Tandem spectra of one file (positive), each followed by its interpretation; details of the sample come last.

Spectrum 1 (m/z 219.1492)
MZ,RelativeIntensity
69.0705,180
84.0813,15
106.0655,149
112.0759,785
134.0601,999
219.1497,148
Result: C13H19N2O+; most likely C13H18N2O as [M+H]+. No structure assigned. Eluted at 495 s.
Possible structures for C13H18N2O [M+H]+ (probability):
  N-methyl-N-phenylpiperidine-1-carboxamide, CN(C(=O)N1CCCCC1)c1ccccc1 (0.16)
  none of these (0.84)
Peak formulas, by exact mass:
  219.1497 = C13H19N2O+ (precursor)
  134.0601 = C8H8NO+ (C5H11N lost)
  112.0759 = C6H10NO+ (C7H9N lost)
  106.0655 = C7H8N+ (C6H11NO lost)
  69.0705 = C5H9+ (C8H10N2O lost)

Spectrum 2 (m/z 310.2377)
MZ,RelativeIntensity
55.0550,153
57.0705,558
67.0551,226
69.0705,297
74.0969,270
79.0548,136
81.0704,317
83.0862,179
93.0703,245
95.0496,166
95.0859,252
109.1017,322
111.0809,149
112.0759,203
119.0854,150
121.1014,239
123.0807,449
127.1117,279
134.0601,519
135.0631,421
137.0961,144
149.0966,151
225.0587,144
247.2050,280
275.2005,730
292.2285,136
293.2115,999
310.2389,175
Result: The ion is C18H32NO3+. Eluted at 497 s.
Peak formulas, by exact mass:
  310.2389 = C18H32NO3+ (precursor)
  293.2115 = C18H29O3+ (NH3 lost)
  292.2285 = C18H30NO2+ (H2O lost)
  275.2005 = C18H27O2+ (H2O + NH3 lost)
  149.0966 = C10H13O+ (C8H19NO2 lost)
  137.0961 = C9H13O+ (C9H19NO2 lost)
  127.1117 = C8H15O+ (C10H17NO2 lost)
  123.0807 = C8H11O+ (C10H21NO2 lost)
  121.1014 = C9H13+ (C9H19NO3 lost)
  119.0854 = C9H11+ (C9H21NO3 lost)
  111.0809 = C7H11O+ (C11H21NO2 lost)
  109.1017 = C8H13+
  95.0859 = C7H11+
  95.0496 = C6H7O+
  93.0703 = C7H9+
  83.0862 = C6H11+
  81.0704 = C6H9+
  79.0548 = C6H7+
  69.0705 = C5H9+
  67.0551 = C5H7+
  57.0705 = C4H9+
  55.0550 = C4H7+

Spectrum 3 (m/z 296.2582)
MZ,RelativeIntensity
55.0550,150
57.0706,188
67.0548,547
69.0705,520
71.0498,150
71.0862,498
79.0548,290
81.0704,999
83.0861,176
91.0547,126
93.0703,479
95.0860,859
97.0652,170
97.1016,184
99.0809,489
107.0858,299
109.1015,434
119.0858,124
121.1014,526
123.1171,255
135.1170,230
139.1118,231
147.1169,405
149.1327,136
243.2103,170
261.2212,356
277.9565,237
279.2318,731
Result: The ion is C18H34NO2+. Eluted at 500 s.
Peak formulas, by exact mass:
  279.2318 = C18H31O2+ (NH3 lost)
  261.2212 = C18H29O+ (H2O + NH3 lost)
  149.1327 = C11H17+ (C7H17NO2 lost)
  147.1169 = C11H15+ (C7H19NO2 lost)
  139.1118 = C9H15O+ (C9H19NO lost)
  135.1170 = C10H15+ (C8H19NO2 lost)
  123.1171 = C9H15+ (C9H19NO2 lost)
  121.1014 = C9H13+ (C9H21NO2 lost)
  119.0858 = C9H11+ (C9H23NO2 lost)
  109.1015 = C8H13+ (C10H21NO2 lost)
  107.0858 = C8H11+ (C10H23NO2 lost)
  99.0809 = C6H11O+ (C12H23NO lost)
  97.1016 = C7H13+ (C11H21NO2 lost)
  97.0652 = C6H9O+ (C12H25NO lost)
  95.0860 = C7H11+
  93.0703 = C7H9+
  91.0547 = C7H7+
  83.0861 = C6H11+
  81.0704 = C6H9+
  79.0548 = C6H7+
  71.0862 = C5H11+
  71.0498 = C4H7O+
  69.0705 = C5H9+
  67.0548 = C5H7+
  57.0706 = C4H9+
  55.0550 = C4H7+

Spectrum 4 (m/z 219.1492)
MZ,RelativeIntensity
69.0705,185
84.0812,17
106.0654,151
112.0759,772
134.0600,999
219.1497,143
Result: C13H19N2O+; most likely C13H18N2O as [M+H]+. No structure assigned. Eluted at 500 s.
Possible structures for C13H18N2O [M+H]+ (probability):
  N-methyl-N-phenylpiperidine-1-carboxamide, CN(C(=O)N1CCCCC1)c1ccccc1 (0.16)
  none of these (0.84)
Peak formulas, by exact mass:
  219.1497 = C13H19N2O+ (precursor)
  134.0600 = C8H8NO+ (C5H11N lost)
  112.0759 = C6H10NO+ (C7H9N lost)
  106.0654 = C7H8N+ (C6H11NO lost)
  69.0705 = C5H9+ (C8H10N2O lost)

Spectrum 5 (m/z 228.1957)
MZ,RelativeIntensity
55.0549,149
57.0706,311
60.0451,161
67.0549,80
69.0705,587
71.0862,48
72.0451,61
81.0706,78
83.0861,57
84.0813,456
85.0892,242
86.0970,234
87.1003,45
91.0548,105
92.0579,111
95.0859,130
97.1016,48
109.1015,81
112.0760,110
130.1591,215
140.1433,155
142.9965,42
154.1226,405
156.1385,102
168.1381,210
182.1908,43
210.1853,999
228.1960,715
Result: The ion is C13H26NO2+. Eluted at 501 s.
Peak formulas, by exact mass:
  228.1960 = C13H26NO2+ (precursor)
  210.1853 = C13H24NO+ (H2O lost)
  182.1908 = C12H24N+ (CH2O2 lost)
  168.1381 = C10H18NO+ (C3H8O lost)
  156.1385 = C9H18NO+ (C4H8O lost)
  154.1226 = C9H16NO+ (C4H10O lost)
  140.1433 = C9H18N+ (C4H8O2 lost)
  130.1591 = C8H20N+ (C5H6O2 lost)
  112.0760 = C6H10NO+ (C7H16O lost)
  109.1015 = C8H13+ (C5H13NO2 lost)
  97.1016 = C7H13+ (C6H13NO2 lost)
  95.0859 = C7H11+ (C6H15NO2 lost)
  91.0548 = C7H7+ (C6H19NO2 lost)
  86.0970 = C5H12N+ (C8H14O2 lost)
  84.0813 = C5H10N+ (C8H16O2 lost)
  83.0861 = C6H11+ (C7H15NO2 lost)
  81.0706 = C6H9+ (C7H17NO2 lost)
  72.0451 = C3H6NO+ (C10H20O lost)
  71.0862 = C5H11+ (C8H15NO2 lost)
  69.0705 = C5H9+ (C8H17NO2 lost)
  67.0549 = C5H7+ (C8H19NO2 lost)
  60.0451 = C2H6NO+ (C11H20O lost)
  57.0706 = C4H9+ (C9H17NO2 lost)
  55.0549 = C4H7+ (C9H19NO2 lost)

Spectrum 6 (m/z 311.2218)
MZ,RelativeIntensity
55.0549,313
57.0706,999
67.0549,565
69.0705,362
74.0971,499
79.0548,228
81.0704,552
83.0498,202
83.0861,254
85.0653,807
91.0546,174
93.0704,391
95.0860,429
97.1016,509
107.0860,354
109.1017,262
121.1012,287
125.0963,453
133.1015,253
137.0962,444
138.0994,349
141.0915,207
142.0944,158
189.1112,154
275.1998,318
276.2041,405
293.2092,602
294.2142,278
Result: The ion is C18H31O4+. Eluted at 503 s.
Peak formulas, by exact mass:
  141.0915 = C8H13O2+ (C10H18O2 lost)
  137.0962 = C9H13O+ (C9H18O3 lost)
  133.1015 = C10H13+ (C8H18O4 lost)
  125.0963 = C8H13O+ (C10H18O3 lost)
  121.1012 = C9H13+ (C9H18O4 lost)
  109.1017 = C8H13+
  107.0860 = C8H11+
  97.1016 = C7H13+
  95.0860 = C7H11+
  93.0704 = C7H9+
  91.0546 = C7H7+
  85.0653 = C5H9O+
  83.0861 = C6H11+
  83.0498 = C5H7O+
  81.0704 = C6H9+
  79.0548 = C6H7+
  69.0705 = C5H9+
  67.0549 = C5H7+
  57.0706 = C4H9+
  55.0549 = C4H7+

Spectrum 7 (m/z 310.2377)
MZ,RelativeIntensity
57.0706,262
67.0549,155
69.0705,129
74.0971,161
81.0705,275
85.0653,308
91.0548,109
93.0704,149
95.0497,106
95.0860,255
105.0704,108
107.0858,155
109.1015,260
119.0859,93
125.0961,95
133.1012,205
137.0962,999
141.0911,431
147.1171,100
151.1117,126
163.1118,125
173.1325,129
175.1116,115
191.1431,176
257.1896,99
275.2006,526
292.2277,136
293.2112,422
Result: The ion is C18H32NO3+. Eluted at 504 s.
Peak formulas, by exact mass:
  293.2112 = C18H29O3+ (NH3 lost)
  292.2277 = C18H30NO2+ (H2O lost)
  275.2006 = C18H27O2+ (H2O + NH3 lost)
  191.1431 = C13H19O+ (C5H13NO2 lost)
  163.1118 = C11H15O+ (C7H17NO2 lost)
  151.1117 = C10H15O+ (C8H17NO2 lost)
  147.1171 = C11H15+ (C7H17NO3 lost)
  141.0911 = C8H13O2+ (C10H19NO lost)
  137.0962 = C9H13O+ (C9H19NO2 lost)
  133.1012 = C10H13+ (C8H19NO3 lost)
  125.0961 = C8H13O+ (C10H19NO2 lost)
  119.0859 = C9H11+ (C9H21NO3 lost)
  109.1015 = C8H13+
  107.0858 = C8H11+
  105.0704 = C8H9+
  95.0860 = C7H11+
  95.0497 = C6H7O+
  93.0704 = C7H9+
  91.0548 = C7H7+
  85.0653 = C5H9O+
  81.0705 = C6H9+
  69.0705 = C5H9+
  67.0549 = C5H7+
  57.0706 = C4H9+

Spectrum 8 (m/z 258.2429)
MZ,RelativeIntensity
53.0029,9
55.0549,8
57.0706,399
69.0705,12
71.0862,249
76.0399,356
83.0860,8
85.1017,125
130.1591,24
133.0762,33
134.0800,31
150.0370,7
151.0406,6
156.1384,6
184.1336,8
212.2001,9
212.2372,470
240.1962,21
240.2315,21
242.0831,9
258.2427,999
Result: C15H32NO2+; most likely C15H31NO2 as [M+H]+. No structure assigned. Likely class: Carboxylic acids and derivatives. Eluted at 505 s.
Peak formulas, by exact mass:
  258.2427 = C15H32NO2+ (precursor)
  212.2372 = C14H30N+ (CH2O2 lost)
  130.1591 = C8H20N+ (C7H12O2 lost)
  85.1017 = C6H13+ (C9H19NO2 lost)
  76.0399 = C2H6NO2+ (C13H26 lost)
  71.0862 = C5H11+ (C10H21NO2 lost)
  57.0706 = C4H9+

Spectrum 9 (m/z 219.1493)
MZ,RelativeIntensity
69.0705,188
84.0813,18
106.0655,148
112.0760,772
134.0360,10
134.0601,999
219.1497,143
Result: C13H19N2O+; most likely C13H18N2O as [M+H]+. No structure assigned. Eluted at 506 s.
Possible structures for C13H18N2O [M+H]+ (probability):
  N-methyl-N-phenylpiperidine-1-carboxamide, CN(C(=O)N1CCCCC1)c1ccccc1 (0.16)
  none of these (0.84)
Peak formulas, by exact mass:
  219.1497 = C13H19N2O+ (precursor)
  134.0601 = C8H8NO+ (C5H11N lost)
  112.0760 = C6H10NO+ (C7H9N lost)
  106.0655 = C7H8N+ (C6H11NO lost)
  69.0705 = C5H9+ (C8H10N2O lost)

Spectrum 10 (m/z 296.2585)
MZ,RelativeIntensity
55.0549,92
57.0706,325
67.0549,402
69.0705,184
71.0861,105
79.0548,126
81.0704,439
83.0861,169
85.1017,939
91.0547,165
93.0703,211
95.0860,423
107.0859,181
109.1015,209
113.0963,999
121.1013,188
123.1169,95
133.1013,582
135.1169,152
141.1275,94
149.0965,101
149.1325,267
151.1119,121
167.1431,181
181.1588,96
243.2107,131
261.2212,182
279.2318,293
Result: The ion is C18H34NO2+. Eluted at 509 s.
Peak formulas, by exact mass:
  279.2318 = C18H31O2+ (NH3 lost)
  261.2212 = C18H29O+ (H2O + NH3 lost)
  243.2107 = C18H27+ (2 H2O + NH3 lost)
  181.1588 = C12H21O+ (C6H13NO lost)
  167.1431 = C11H19O+ (C7H15NO lost)
  151.1119 = C10H15O+ (C8H19NO lost)
  149.1325 = C11H17+ (C7H17NO2 lost)
  149.0965 = C10H13O+ (C8H21NO lost)
  141.1275 = C9H17O+ (C9H17NO lost)
  135.1169 = C10H15+ (C8H19NO2 lost)
  133.1013 = C10H13+ (C8H21NO2 lost)
  123.1169 = C9H15+ (C9H19NO2 lost)
  121.1013 = C9H13+ (C9H21NO2 lost)
  113.0963 = C7H13O+ (C11H21NO lost)
  109.1015 = C8H13+ (C10H21NO2 lost)
  107.0859 = C8H11+ (C10H23NO2 lost)
  95.0860 = C7H11+
  93.0703 = C7H9+
  91.0547 = C7H7+
  85.1017 = C6H13+
  83.0861 = C6H11+
  81.0704 = C6H9+
  79.0548 = C6H7+
  71.0861 = C5H11+
  69.0705 = C5H9+
  67.0549 = C5H7+
  57.0706 = C4H9+
  55.0549 = C4H7+

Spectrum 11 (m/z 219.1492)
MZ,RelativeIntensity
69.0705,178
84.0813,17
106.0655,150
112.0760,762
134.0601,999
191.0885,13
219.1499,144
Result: C13H19N2O+; most likely C13H18N2O as [M+H]+. No structure assigned. Eluted at 512 s.
Possible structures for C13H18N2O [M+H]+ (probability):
  N-methyl-N-phenylpiperidine-1-carboxamide, CN(C(=O)N1CCCCC1)c1ccccc1 (0.16)
  none of these (0.84)
Peak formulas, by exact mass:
  219.1499 = C13H19N2O+ (precursor)
  134.0601 = C8H8NO+ (C5H11N lost)
  112.0760 = C6H10NO+ (C7H9N lost)
  106.0655 = C7H8N+ (C6H11NO lost)
  69.0705 = C5H9+ (C8H10N2O lost)

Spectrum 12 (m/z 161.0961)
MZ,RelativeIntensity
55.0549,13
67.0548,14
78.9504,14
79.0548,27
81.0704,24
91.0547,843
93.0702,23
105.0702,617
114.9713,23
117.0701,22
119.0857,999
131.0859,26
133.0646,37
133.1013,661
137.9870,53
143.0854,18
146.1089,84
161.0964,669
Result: The ion is C11H13O+. Eluted at 512 s.
Peak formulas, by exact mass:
  161.0964 = C11H13O+ (precursor)
  133.1013 = C10H13+ (CO lost)
  119.0857 = C9H11+ (C2H2O lost)
  105.0702 = C8H9+ (C3H4O lost)
  91.0547 = C7H7+ (C4H6O lost)

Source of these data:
Instrument: Q Exactive HF
Preparation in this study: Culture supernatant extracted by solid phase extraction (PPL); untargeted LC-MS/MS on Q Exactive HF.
Material: culture supernatant
Extract: solid phase extraction (PPL)
Data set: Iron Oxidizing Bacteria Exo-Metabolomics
